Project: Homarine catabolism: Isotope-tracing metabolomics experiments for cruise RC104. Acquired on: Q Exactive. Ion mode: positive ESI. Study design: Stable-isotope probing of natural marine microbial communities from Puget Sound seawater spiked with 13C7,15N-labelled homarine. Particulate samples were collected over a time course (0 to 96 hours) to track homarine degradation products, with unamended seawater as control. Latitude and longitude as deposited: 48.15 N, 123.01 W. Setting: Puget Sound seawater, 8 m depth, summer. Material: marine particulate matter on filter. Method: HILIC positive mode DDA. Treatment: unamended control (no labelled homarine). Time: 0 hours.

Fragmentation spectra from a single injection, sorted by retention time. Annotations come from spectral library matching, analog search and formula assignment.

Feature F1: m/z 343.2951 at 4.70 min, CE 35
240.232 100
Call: [M+H]+, C19H38N2O3, C(CCCCCCC)CCCC(=O)NCCC[N+](C)(C)CC(=O)[O-], Lauramidopropyl betaine [level 2] Chain, branch and double-bond positions are not determined. Compound class: Organic acids and derivatives > Carboxylic acids and derivatives.

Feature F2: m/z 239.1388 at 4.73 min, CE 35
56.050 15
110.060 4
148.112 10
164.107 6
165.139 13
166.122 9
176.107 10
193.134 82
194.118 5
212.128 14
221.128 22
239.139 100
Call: Main product ions: 221.128 C12H17N2O2+, 212.128 C11H18NO3+, 193.134 C11H17N2O+, 176.107 C11H14NO+, 165.139 C10H17N2+, 56.050 C3H6N+. Ion formula C12H19N2O3+; adduct and structure open. Class: Carboxylic acids and derivatives. Estimated probability 0.98.
Candidates for C12H18N2O3 [M+H]+, with the chance of each: O=C(O)C1C2CNCC(C2)C2CCCC(=O)N21, p=0.04 | 2-amino-6-(2-formyl-5-methylpyrrol-1-yl)hexanoic acid, Cc1ccc(C=O)n1CCCCC(N)C(=O)O (in silico), p=0.04 | O=C(O)C1CC2(CN1)CC1(CCCC1)NC2=O, p=0.03 | other, p=0.89

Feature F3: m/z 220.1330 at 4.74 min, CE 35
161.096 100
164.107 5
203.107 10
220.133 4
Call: Ion formula C13H18NO2+; adduct and structure open. Estimated probability 0.98.

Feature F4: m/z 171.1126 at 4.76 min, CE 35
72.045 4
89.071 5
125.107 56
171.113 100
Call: Fragments: 125.107 C7H13N2+, 89.071 C3H9N2O+, 72.045 C3H6NO+. Ion formula C8H15N2O2+; adduct and structure open. Estimated probability 0.99.

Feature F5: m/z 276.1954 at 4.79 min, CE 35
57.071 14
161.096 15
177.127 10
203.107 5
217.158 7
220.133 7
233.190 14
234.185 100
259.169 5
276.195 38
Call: Assigned ions: 234.185 C15H24NO+, 161.096 C11H13O+. Ion formula C17H26NO2+; adduct and structure open. Estimated probability 0.93.
Candidates for C17H25NO2 [M+H]+, with the chance of each: CC(C)(C)c1cc(C2CC(=O)N2)cc(C(C)(C)C)c1O (in silico), p=0.10 | 3-(3,5-ditert-butyl-2-hydroxyphenyl)prop-2-enamide, CC(C)(C)c1cc(C=CC(N)=O)c(O)c(C(C)(C)C)c1, p=0.03 | other, p=0.87

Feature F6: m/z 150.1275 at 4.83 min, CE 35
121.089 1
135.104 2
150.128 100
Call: Ion formula C10H16N+; adduct and structure open. Estimated probability 1.00.

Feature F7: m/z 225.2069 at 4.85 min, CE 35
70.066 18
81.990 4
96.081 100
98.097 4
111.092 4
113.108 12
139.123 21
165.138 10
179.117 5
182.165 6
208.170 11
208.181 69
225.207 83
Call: Likely formula C12H24N4 ([M+H]+, ion C12H25N4+). Estimated probability 0.92.
Candidates for C12H24N4 [M+H]+, with the chance of each: CC1CC2NC(C)NC3NC(C)CC(N1)C23, p=0.14 | 5,12-dimethyl-1,4,8,11-tetrazacyclotetradeca-4,11-diene, CC1=NCCNCCC(C)=NCCNCC1, p=0.10 | CC1CC2NC(C)CC3NC(C)CC(N1)N32, p=0.04 | other, p=0.72

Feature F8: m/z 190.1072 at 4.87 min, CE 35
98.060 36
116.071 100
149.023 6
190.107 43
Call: Fragments: 116.071 C5H10NO2+, 98.060 C5H8NO+. Ion formula C8H16NO4+; adduct and structure open. Class: Carboxylic acids and derivatives. Estimated probability 1.00.

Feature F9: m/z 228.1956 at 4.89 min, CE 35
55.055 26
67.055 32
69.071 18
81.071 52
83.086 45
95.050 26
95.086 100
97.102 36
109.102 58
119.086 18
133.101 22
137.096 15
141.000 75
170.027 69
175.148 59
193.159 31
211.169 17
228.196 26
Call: Ion formula C13H26NO2+; adduct and structure open. Estimated probability 1.00.

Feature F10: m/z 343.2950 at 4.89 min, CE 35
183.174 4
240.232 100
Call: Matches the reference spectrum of Lauramidopropyl betaine. Formula C19H38N2O3, ion [M+H]+, structure CCCCCCCCCCCC(=O)NCCC[N+](C)(C)CC(=O)[O-]. Branching and double-bond position are not determined by this spectrum. Belongs to Organic acids and derivatives / Carboxylic acids and derivatives.

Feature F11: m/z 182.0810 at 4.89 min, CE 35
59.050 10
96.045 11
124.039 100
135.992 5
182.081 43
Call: Assigned ions: 124.039 C6H6NO2+, 96.045 C5H6NO+, 59.050 C3H7O+. Likely formula C9H11NO3 ([M+H]+, ion C9H12NO3+). Class: Pyridines and derivatives. Estimated probability 0.91.
Candidates for C9H11NO3 [M+H]+, with the chance of each: 2-methoxyethyl pyridine-2-carboxylate, COCCOC(=O)c1ccccn1, p=0.19 | 3-hydroxypropyl pyridine-2-carboxylate, O=C(OCCCO)c1ccccn1, p=0.06 | other, p=0.75

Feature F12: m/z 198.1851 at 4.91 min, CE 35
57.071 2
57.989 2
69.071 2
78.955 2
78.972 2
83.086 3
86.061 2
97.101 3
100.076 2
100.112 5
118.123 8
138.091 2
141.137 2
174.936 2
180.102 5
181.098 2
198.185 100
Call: Peaks explained: 118.123 C6H16NO+, 100.112 C6H14N+. Ion formula C12H24NO+; adduct and structure open. Estimated probability 0.93.
Candidates for C12H23NO [M+H]+, with the chance of each: Azacyclotridecan-2-one, O=C1CCCCCCCCCCCN1, p=0.39 | 2-[butyl(4-methylpent-1-yn-3-yl)amino]ethanol, C#CC(C(C)C)N(CCO)CCCC, p=0.03 | other, p=0.58

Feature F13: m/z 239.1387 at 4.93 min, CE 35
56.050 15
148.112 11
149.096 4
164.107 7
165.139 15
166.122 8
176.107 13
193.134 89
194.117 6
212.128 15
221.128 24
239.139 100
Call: Ion formula C12H19N2O3+; adduct and structure open. Class: Carboxylic acids and derivatives. Estimated probability 0.98.
Candidates for C12H18N2O3 [M+H]+, with the chance of each: O=C(O)C1C2CNCC(C2)C2CCCC(=O)N21, p=0.04 | 2-amino-6-(2-formyl-5-methylpyrrol-1-yl)hexanoic acid, Cc1ccc(C=O)n1CCCCC(N)C(=O)O (in silico), p=0.04 | O=C(O)C1CC2(CN1)CC1(CCCC1)NC2=O, p=0.03 | other, p=0.89

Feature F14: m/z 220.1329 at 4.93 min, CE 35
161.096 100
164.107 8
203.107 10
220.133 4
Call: Ion formula C13H18NO2+; adduct and structure open. Estimated probability 0.98.

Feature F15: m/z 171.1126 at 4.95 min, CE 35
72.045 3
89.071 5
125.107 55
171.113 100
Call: Likely formula C8H14N2O2 ([M+H]+, ion C8H15N2O2+). Class: Carboxylic acids and derivatives. Estimated probability 0.85.

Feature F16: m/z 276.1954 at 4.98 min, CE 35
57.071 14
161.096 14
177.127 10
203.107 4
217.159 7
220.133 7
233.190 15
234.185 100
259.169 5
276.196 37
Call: Peaks explained: 234.185 C15H24NO+, 233.190 C16H25O+, 161.096 C11H13O+. Ion formula C17H26NO2+; adduct and structure open. Estimated probability 0.93.
Candidates for C17H25NO2 [M+H]+, with the chance of each: CC(C)(C)c1cc(C2CC(=O)N2)cc(C(C)(C)C)c1O (in silico), p=0.10 | 3-(3,5-ditert-butyl-2-hydroxyphenyl)prop-2-enamide, CC(C)(C)c1cc(C=CC(N)=O)c(O)c(C(C)(C)C)c1, p=0.03 | other, p=0.87

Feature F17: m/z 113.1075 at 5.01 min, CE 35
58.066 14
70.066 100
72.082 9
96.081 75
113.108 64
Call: Likely formula C6H12N2 ([M+H]+, ion C6H13N2+). Estimated probability 0.96.

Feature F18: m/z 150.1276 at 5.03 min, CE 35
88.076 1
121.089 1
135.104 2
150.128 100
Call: Ion formula C10H16N+; adduct and structure open. Estimated probability 1.00.

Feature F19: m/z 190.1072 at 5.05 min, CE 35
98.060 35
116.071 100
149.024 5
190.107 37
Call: Ion formula C8H16NO4+; adduct and structure open. Class: Carboxylic acids and derivatives. Estimated probability 1.00.

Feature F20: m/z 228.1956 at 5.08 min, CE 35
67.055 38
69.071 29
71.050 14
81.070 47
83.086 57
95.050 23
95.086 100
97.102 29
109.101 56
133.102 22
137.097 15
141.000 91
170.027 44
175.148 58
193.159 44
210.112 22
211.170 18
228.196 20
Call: Ion formula C13H26NO2+; adduct and structure open. Estimated probability 1.00.
